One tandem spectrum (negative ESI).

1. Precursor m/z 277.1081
[171.080,7]
[185.092,17]
[187.112,14]
[197.097,20] <C14H13O- loss of CH4O4>
[200.083,42]
[215.107,100] <C14H15O2- loss of CH2O3>
[216.111,19]
[217.109,4]
[233.120,3]
[241.082,7]
[259.098,6] <C15H15O4- loss of H2O>
[277.108,18] <C15H17O5- (precursor)>
-> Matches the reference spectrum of 11-B,13-Dihydro-lactucin. Formula C15H18O5, ion [M-H]-, structure CC1=C2C(=O)C=C(CO)C2C2OC(=O)C(C)C2C(O)C1. Regioisomers cannot be ruled out by MS2. (Lactones). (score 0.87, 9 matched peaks).
